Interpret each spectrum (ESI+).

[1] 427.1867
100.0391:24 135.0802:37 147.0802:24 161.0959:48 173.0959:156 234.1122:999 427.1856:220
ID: Tentative composition C23H27N2O6+. (p = 0.83). Retention 7.6 min.
Peak assignments: 427.1856 = precursor; 234.1122 = C13H16NO3+; 173.0959 = C12H13O+; 161.0959 = C11H13O+

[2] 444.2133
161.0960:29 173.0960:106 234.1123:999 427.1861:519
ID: The ion is C23H30N3O6+. Likely class: Benzene and substituted derivatives. (p = 1.00). Retention 7.6 min.
Peak assignments: 427.1861 = C23H27N2O6+ loss of NH3; 234.1123 = C13H16NO3+; 173.0960 = C12H13O+

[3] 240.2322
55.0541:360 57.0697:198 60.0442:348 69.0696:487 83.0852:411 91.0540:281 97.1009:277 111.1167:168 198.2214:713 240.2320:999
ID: The ion is C15H30NO+. (p = 1.00). Retention 7.7 min.
Peak assignments: 240.2320 = precursor; 198.2214 = C13H28N+ loss of C2H2O; 111.1167 = C8H15+; 97.1009 = C7H13+; 91.0540 = C7H7+; 83.0852 = C6H11+; 69.0696 = C5H9+; 60.0442 = C2H6NO+; 57.0697 = C4H9+; 55.0541 = C4H7+

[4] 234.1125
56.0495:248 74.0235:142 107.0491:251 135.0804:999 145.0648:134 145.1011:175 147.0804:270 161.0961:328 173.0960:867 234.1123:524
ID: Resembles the [M+H]+ spectrum of Metaxalone (Cc1cc(C)cc(OCC2CNC(=O)O2)c1, m/z 222.1125); the precursor differs by +C. (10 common, 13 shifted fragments) That gives C13H15NO3 ([M+H]+). The link is tentative. Retention 7.7 min.
Peak assignments: 234.1123 = precursor; 173.0960 = C12H13O+ loss of CH3NO2; 161.0961 = C11H13O+ loss of C2H3NO2; 147.0804 = C10H11O+ loss of C3H5NO2; 145.1011 = C11H13+ loss of C2H3NO3; 145.0648 = C10H9O+ loss of C3H7NO2; 135.0804 = C9H11O+ loss of C4H5NO2; 107.0491 = C7H7O+; 74.0235 = C2H4NO2+; 56.0495 = C3H6N+

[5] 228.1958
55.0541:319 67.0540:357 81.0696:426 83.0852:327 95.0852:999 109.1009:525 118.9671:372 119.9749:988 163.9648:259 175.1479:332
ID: The ion is C13H26NO2+. (p = 0.99). Retention 7.9 min.
Peak assignments: 175.1479 = C13H19+ loss of 2 H2O + NH3; 109.1009 = C8H13+; 95.0852 = C7H11+; 83.0852 = C6H11+; 81.0696 = C6H9+; 67.0540 = C5H7+; 55.0541 = C4H7+

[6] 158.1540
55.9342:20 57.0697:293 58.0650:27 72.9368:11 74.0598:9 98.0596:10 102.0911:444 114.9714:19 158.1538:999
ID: Likely formula C9H19NO ([M+H]+, ion C9H20NO+). (p = 0.95). Retention 8.0 min.
Peak assignments: 158.1538 = precursor; 102.0911 = C5H12NO+ loss of C4H8; 58.0650 = C3H8N+; 57.0697 = C4H9+

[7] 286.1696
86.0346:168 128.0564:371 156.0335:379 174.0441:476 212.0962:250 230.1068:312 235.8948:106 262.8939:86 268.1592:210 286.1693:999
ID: Likely formula C12H23N5OS ([M+H]+, ion C12H24N5OS+). (p = 0.96). Retention 8.1 min.
Peak assignments: 286.1693 = precursor; 268.1592 = C12H22N5S+ loss of H2O; 230.1068 = C8H16N5OS+ loss of C4H8; 212.0962 = C8H14N5S+ loss of C4H10O
Structure candidates for C12H23N5OS [M+H]+, most likely first: CS(=O)c1nc(NC(C)(C)C)nc(NC(C)(C)C)n1 (in silico) (0.15); other (0.85)

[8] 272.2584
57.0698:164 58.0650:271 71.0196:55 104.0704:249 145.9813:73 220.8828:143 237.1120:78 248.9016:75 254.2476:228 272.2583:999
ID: Likely formula C16H33NO2 ([M+H]+, ion C16H34NO2+). Likely class: Carboxylic acids and derivatives. (p = 0.95). Retention 8.3 min.
Peak assignments: 272.2583 = precursor; 254.2476 = C16H32NO+ loss of H2O; 104.0704 = C4H10NO2+; 58.0650 = C3H8N+; 57.0698 = C4H9+
Structure candidates for C16H33NO2 [M+H]+, most likely first: 2-(Dodecyldimethylammonio)acetate, CCCCCCCCCCCC[N+](C)(C)CC(=O)[O-] (0.30); other (0.70)

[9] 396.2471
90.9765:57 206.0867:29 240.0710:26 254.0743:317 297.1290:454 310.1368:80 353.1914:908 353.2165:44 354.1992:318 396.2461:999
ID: Tentative composition C24H34N3S+. (p = 0.65). Retention 8.3 min.
Peak assignments: 396.2461 = precursor; 354.1992 = C21H28N3S+ loss of C3H6; 353.1914 = C21H27N3S+•; 310.1368 = C18H20N3S+ loss of C6H14; 297.1290 = C17H19N3S+•; 254.0743 = C14H12N3S+

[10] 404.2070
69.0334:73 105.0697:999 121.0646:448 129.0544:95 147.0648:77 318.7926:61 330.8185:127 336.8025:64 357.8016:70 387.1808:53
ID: Likely formula C22H26O6 ([M+NH4]+, ion C22H30NO6+). (p = 0.92). Retention 8.5 min.
Peak assignments: 147.0648 = C6H11O4+; 129.0544 = C6H9O3+; 121.0646 = C8H9O+; 105.0697 = C8H9+; 69.0334 = C4H5O+
Structure candidates for C22H26O6 [M+NH4]+, most likely first: Cc1ccc(C2OC3COC(c4ccc(C)cc4)OC3C(C(O)CO)O2)cc1 (0.47); Cc1ccc(C2OCC(C(O)C(O)C3COC(c4ccc(C)cc4)O3)O2)cc1 (0.09); Cc1ccccc1C1OC2COC(c3ccccc3C)OC2C(C(O)CO)O1 (0.04); Cc1ccc(C2OCC(C3OC(c4ccc(C)cc4)OC3C(O)CO)O2)cc1 (0.03); other (0.37)

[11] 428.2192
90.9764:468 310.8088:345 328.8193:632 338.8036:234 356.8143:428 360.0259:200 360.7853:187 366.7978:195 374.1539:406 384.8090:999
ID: Unknown. Retention 8.6 min.

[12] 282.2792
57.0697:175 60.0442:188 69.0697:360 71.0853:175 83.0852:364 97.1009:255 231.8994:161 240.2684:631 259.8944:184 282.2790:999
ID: The ion is C18H36NO+. (p = 1.00). Retention 8.6 min.
Peak assignments: 282.2790 = precursor; 240.2684 = C16H34N+ loss of C2H2O; 97.1009 = C7H13+; 83.0852 = C6H11+; 71.0853 = C5H11+; 69.0697 = C5H9+; 60.0442 = C2H6NO+; 57.0697 = C4H9+
Structure candidates, most likely first: CCCCCCC=CCCCCCCCCNC(C)=O as [M+H]+ (in silico) (0.09); N-[(2S,3R)-3-hydroxyhexadecan-2-yl]acetamide, CCCCCCCCCCCCCC(O)C(C)NC(C)=O as [M+H-H2O]+ (0.03); other (0.88)

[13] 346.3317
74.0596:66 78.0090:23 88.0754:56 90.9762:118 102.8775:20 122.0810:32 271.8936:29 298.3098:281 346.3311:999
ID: The ion is C20H44NO3+. Likely class: Organonitrogen compounds. (p = 1.00). Retention 8.9 min.
Peak assignments: 346.3311 = precursor; 298.3098 = C19H40NO+ loss of CH4O2; 122.0810 = C4H12NO3+; 88.0754 = C4H10NO+; 74.0596 = C3H8NO+
Structure candidates for C20H44NO3 [M]+, most likely first: CCCCCCCCCCCCCCCC[N+](O)(CCO)CCO (in silico) (0.18); other (0.82)

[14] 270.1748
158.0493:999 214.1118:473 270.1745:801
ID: Likely formula C12H23N5S ([M+H]+, ion C12H24N5S+). Likely class: Triazines. (p = 0.99). Retention 8.9 min.
Peak assignments: 270.1745 = precursor; 214.1118 = C8H16N5S+ loss of C4H8
Structure candidates for C12H23N5S [M+H]+, most likely first: CSc1nc(NC(C)(C)C)nc(NC(C)(C)C)n1 (0.45); other (0.55)

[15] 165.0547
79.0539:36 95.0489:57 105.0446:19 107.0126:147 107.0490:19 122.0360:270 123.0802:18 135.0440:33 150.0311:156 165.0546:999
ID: Unassigned. Retention 8.9 min.

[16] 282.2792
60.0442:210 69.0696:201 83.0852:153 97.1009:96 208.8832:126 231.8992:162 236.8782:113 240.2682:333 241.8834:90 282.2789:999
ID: The ion is C18H36NO+. (p = 1.00). Retention 9.0 min.
Peak assignments: 282.2789 = precursor; 240.2682 = C16H34N+ loss of C2H2O; 97.1009 = C7H13+; 83.0852 = C6H11+; 69.0696 = C5H9+; 60.0442 = C2H6NO+
Structure candidates, most likely first: CCCCCCC=CCCCCCCCCNC(C)=O as [M+H]+ (in silico) (0.09); N-[(2S,3R)-3-hydroxyhexadecan-2-yl]acetamide, CCCCCCCCCCCCCC(O)C(C)NC(C)=O as [M+H-H2O]+ (0.03); other (0.88)

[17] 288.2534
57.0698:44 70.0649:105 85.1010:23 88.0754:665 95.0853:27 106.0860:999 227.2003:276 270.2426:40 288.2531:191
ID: [M+H]+ of Lauryl diethanolamide (C16H33NO3); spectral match. O=C(CCCCCCCCCCC)N(CCO)CCO Branching and double-bond position are not determined by this spectrum. Class: Lipids and lipid-like molecules / Fatty Acyls. Retention 9.1 min.
Peak assignments: 288.2531 = precursor; 270.2426 = C16H32NO2+ loss of H2O; 227.2003 = C14H27O2+ loss of C2H7NO; 106.0860 = C4H12NO2+; 95.0853 = C7H11+; 88.0754 = C4H10NO+; 85.1010 = C6H13+; 70.0649 = C4H8N+; 57.0698 = C4H9+

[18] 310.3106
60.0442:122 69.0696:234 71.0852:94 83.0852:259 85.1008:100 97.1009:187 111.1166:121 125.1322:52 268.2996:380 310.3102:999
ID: The ion is C20H40NO+. (p = 1.00). Retention 9.1 min.
Peak assignments: 310.3102 = precursor; 268.2996 = C18H38N+ loss of C2H2O; 125.1322 = C9H17+; 111.1166 = C8H15+; 97.1009 = C7H13+; 85.1008 = C6H13+; 83.0852 = C6H11+; 71.0852 = C5H11+; 69.0696 = C5H9+; 60.0442 = C2H6NO+
Structure candidates for C20H39NO [M+H]+, most likely first: N-[(Z)-octadec-9-enyl]acetamide, CCCCCCCCC=CCCCCCCCCNC(C)=O (0.30); other (0.70)

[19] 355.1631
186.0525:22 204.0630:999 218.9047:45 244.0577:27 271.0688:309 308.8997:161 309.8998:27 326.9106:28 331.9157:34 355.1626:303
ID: Isoxaben, CCC(C)(CC)c1cc(NC(=O)c2c(OC)cccc2OC)on1; C18H24N2O4, [M+Na]+. No standard was run. Likely class: Benzene and substituted derivatives. (p = 0.91). Retention 9.2 min.
Peak assignments: 355.1626 = precursor; 271.0688 = C12H12N2NaO4+ loss of C6H12; 204.0630 = C9H11NNaO3+
Structure candidates for C18H24N2O4 [M+Na]+, most likely first: Isoxaben, CCC(C)(CC)c1cc(NC(=O)c2c(OC)cccc2OC)on1 (0.91); other (0.09)

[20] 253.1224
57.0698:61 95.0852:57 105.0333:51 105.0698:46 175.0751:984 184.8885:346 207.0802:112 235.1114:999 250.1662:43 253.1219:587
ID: Likely formula C17H16O2 ([M+H]+, ion C17H17O2+). (p = 0.96). Retention 9.3 min.
Peak assignments: 253.1219 = precursor; 235.1114 = C17H15O+ loss of H2O; 207.0802 = C15H11O+ loss of C2H6O; 175.0751 = C11H11O2+ loss of C6H6; 105.0698 = C8H9+; 105.0333 = C7H5O+; 95.0852 = C7H11+; 57.0698 = C4H9+

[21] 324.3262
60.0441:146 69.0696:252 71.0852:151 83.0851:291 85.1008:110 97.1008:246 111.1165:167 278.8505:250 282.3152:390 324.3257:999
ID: The ion is C21H42NO+. (p = 0.96). Retention 9.4 min.
Peak assignments: 324.3257 = precursor; 282.3152 = C19H40N+ loss of C2H2O; 111.1165 = C8H15+; 97.1008 = C7H13+; 85.1008 = C6H13+; 83.0851 = C6H11+; 71.0852 = C5H11+; 69.0696 = C5H9+; 60.0441 = C2H6NO+

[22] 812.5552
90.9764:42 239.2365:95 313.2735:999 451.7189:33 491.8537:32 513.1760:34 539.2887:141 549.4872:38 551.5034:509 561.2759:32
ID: [M+NH4]+ of SQDG 16:0_16:0, C41H78O12S (rule-based lipid annotation). Retention 9.5 min.
Peak assignments: 551.5034 = C35H67O4+; 539.2887 = C25H47O10S+; 313.2735 = C19H37O3+; 239.2365 = C16H31O+

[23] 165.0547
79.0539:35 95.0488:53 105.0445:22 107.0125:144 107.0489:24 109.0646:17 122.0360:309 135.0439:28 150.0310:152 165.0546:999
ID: Unknown. Retention 9.6 min.

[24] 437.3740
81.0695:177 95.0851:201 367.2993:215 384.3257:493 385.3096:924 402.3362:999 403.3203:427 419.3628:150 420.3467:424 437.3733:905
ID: Ion C26H49N2O3+; neutral C26H48N2O3, RDBE 4; structure open. Retention 9.8 min.
Peak assignments: 437.3733 = precursor; 420.3467 = C26H46NO3+ loss of NH3; 419.3628 = C26H47N2O2+ loss of H2O; 402.3362 = C26H44NO2+ loss of H2O + NH3; 384.3257 = C26H42NO+ loss of 2 H2O + NH3; 95.0851 = C7H11+; 81.0695 = C6H9+

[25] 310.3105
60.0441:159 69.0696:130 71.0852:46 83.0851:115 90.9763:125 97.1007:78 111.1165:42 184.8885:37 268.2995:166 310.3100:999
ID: The ion is C20H40NO+. (p = 1.00). Retention 9.9 min.
Peak assignments: 310.3100 = precursor; 268.2995 = C18H38N+ loss of C2H2O; 111.1165 = C8H15+; 97.1007 = C7H13+; 83.0851 = C6H11+; 71.0852 = C5H11+; 69.0696 = C5H9+; 60.0441 = C2H6NO+
Structure candidates for C20H39NO [M+H]+, most likely first: N-[(Z)-octadec-9-enyl]acetamide, CCCCCCCCC=CCCCCCCCCNC(C)=O (0.30); other (0.70)

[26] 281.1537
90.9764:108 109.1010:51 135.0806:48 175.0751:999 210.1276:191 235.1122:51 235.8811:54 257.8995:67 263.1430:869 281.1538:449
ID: Likely formula C19H20O2 ([M+H]+, ion C19H21O2+). (p = 0.81). Retention 10.0 min.
Peak assignments: 281.1538 = precursor; 263.1430 = C19H19O+ loss of H2O; 235.1122 = C17H15O+ loss of C2H6O; 175.0751 = C11H11O2+; 135.0806 = C9H11O+; 109.1010 = C8H13+

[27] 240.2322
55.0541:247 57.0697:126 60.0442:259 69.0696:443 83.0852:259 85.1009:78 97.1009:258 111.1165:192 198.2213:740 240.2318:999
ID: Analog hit: N-(10-hydroxy-10-methylundecyl)acetamide | CC(=O)NCCCCCCCCCC(C)(C)O | [M+H-H2O]+ | delta +14.0157 | +CH2. (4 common, 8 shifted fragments) That gives C15H30NO+. Reads as one more CH2 (methylated form or homolog). The scaffold is a hypothesis. Retention 10.1 min.
Peak assignments: 240.2318 = precursor; 198.2213 = C13H28N+ loss of C2H2O; 111.1165 = C8H15+; 97.1009 = C7H13+; 85.1009 = C6H13+; 83.0852 = C6H11+; 69.0696 = C5H9+; 60.0442 = C2H6NO+; 57.0697 = C4H9+; 55.0541 = C4H7+

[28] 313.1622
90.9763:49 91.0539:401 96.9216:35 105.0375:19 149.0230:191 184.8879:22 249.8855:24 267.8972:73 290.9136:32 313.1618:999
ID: No annotation. Retention 10.3 min.

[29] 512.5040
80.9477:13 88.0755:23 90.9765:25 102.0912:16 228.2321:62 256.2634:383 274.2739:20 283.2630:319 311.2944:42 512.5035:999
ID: The ion is C32H66NO3+. (p = 0.99). Retention 10.4 min.
Peak assignments: 512.5035 = precursor; 311.2944 = C20H39O2+; 283.2630 = C18H35O2+; 274.2739 = C16H36NO2+; 256.2634 = C16H34NO+; 228.2321 = C14H30NO+; 102.0912 = C5H12NO+; 88.0755 = C4H10NO+

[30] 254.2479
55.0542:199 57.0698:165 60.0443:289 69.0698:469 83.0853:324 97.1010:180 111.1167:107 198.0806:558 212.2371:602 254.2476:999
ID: The ion is C16H32NO+. (p = 0.99). Retention 10.5 min.
Peak assignments: 254.2476 = precursor; 212.2371 = C14H30N+ loss of C2H2O; 111.1167 = C8H15+; 97.1010 = C7H13+; 83.0853 = C6H11+; 69.0698 = C5H9+; 60.0443 = C2H6NO+; 57.0698 = C4H9+; 55.0542 = C4H7+
Structure candidates, most likely first: N-(3-hydroxytetradecan-2-yl)acetamide, CCCCCCCCCCCC(O)C(C)NC(C)=O as [M+H-H2O]+ (0.30); N-[(Z)-tetradec-9-enyl]acetamide, CCCCC=CCCCCCCCCNC(C)=O as [M+H]+ (0.09); other (0.61)

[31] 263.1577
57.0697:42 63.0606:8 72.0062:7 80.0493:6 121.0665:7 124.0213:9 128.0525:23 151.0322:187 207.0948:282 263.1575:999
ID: Tentative composition C15H23N2S+. Likely class: Benzothiazoles. (p = 0.87). Retention 10.5 min.
Peak assignments: 263.1575 = precursor; 207.0948 = C11H15N2S+ loss of C4H8; 151.0322 = C7H7N2S+; 128.0525 = C6H10NS+; 57.0697 = C4H9+

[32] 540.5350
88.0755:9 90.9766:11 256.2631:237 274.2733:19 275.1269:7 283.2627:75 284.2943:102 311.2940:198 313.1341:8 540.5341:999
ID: The ion is C34H70NO3+. (p = 0.99). Retention 10.6 min.
Peak assignments: 540.5341 = precursor; 311.2940 = C20H39O2+; 284.2943 = C18H38NO+; 283.2627 = C18H35O2+; 274.2733 = C16H36NO2+; 256.2631 = C16H34NO+

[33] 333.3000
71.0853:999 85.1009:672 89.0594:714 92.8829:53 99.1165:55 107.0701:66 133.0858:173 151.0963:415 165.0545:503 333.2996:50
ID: The ion is C19H41O4+. Likely class: Organooxygen compounds. (p = 1.00). Retention 10.8 min.
Peak assignments: 333.2996 = precursor; 151.0963 = C6H15O4+; 107.0701 = C4H11O3+; 99.1165 = C7H15+; 85.1009 = C6H13+; 71.0853 = C5H11+

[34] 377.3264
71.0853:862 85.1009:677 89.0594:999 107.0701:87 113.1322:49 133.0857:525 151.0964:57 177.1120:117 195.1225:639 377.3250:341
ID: The ion is C21H45O5+. Likely class: Organooxygen compounds. (p = 1.00). Retention 10.8 min.
Peak assignments: 377.3250 = precursor; 195.1225 = C8H19O5+; 151.0964 = C6H15O4+; 113.1322 = C8H17+; 107.0701 = C4H11O3+; 85.1009 = C6H13+; 71.0853 = C5H11+

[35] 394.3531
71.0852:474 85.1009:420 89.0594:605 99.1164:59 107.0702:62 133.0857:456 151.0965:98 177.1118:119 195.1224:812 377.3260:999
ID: Likely formula C21H44O5 ([M+NH4]+, ion C21H48NO5+). Likely class: Organooxygen compounds. (p = 0.96). Retention 10.8 min.
Peak assignments: 377.3260 = C21H45O5+ loss of NH3; 195.1224 = C8H19O5+; 151.0965 = C6H15O4+; 107.0702 = C4H11O3+; 99.1164 = C7H15+; 85.1009 = C6H13+; 71.0852 = C5H11+
Structure candidates for C21H44O5 [M+NH4]+, most likely first: 2-[2-[2-(2-tridecoxyethoxy)ethoxy]ethoxy]ethanol, CCCCCCCCCCCCCOCCOCCOCCOCCO (0.30); 2-[2-[2-[2-(11-methyldodecoxy)ethoxy]ethoxy]ethoxy]ethanol, CC(C)CCCCCCCCCCOCCOCCOCCOCCO (0.05); other (0.65)

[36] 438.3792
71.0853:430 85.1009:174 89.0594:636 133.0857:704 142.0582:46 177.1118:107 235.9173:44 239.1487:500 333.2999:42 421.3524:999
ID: Likely formula C23H48O6 ([M+NH4]+, ion C23H52NO6+). Likely class: Organooxygen compounds. (p = 0.96). Retention 10.9 min.
Peak assignments: 421.3524 = C23H49O6+ loss of NH3; 333.2999 = C19H41O4+; 239.1487 = C10H23O6+; 85.1009 = C6H13+; 71.0853 = C5H11+
Structure candidates for C23H48O6 [M+NH4]+, most likely first: 2-[2-[2-[2-(2-tridecoxyethoxy)ethoxy]ethoxy]ethoxy]ethanol, CCCCCCCCCCCCCOCCOCCOCCOCCOCCO (0.30); other (0.70)

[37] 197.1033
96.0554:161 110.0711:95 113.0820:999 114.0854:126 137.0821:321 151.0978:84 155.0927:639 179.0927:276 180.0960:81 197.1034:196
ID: Likely formula C8H12N4O2 ([M+H]+, ion C8H13N4O2+). (p = 0.95). Retention 10.9 min.
Peak assignments: 197.1034 = precursor; 179.0927 = C8H11N4O+ loss of H2O; 155.0927 = C6H11N4O+ loss of C2H2O; 151.0978 = C7H11N4+ loss of CH2O2; 137.0821 = C6H9N4+ loss of C2H4O2; 113.0820 = C4H9N4+ loss of C4H4O2; 110.0711 = C5H8N3+ loss of C3H5NO2; 96.0554 = C4H6N3+

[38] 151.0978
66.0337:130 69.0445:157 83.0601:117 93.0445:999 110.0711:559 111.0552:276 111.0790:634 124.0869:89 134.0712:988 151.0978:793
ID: The ion is C7H11N4+. (p = 0.99). Retention 10.9 min.
Peak assignments: 151.0978 = precursor; 134.0712 = C7H8N3+ loss of NH3; 124.0869 = C6H10N3+ loss of HCN; 110.0711 = C5H8N3+ loss of C2H3N; 93.0445 = C5H5N2+ loss of C2H6N2; 83.0601 = C4H7N2+ loss of C3H4N2; 69.0445 = C3H5N2+ loss of C4H6N2; 66.0337 = C4H4N+ loss of C3H7N3

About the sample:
MS platform: Orbitrap Fusion Lumos
This injection: method: positive mode, MS2, Orbitrap Fusion Lumos; run type: blank
Dataset: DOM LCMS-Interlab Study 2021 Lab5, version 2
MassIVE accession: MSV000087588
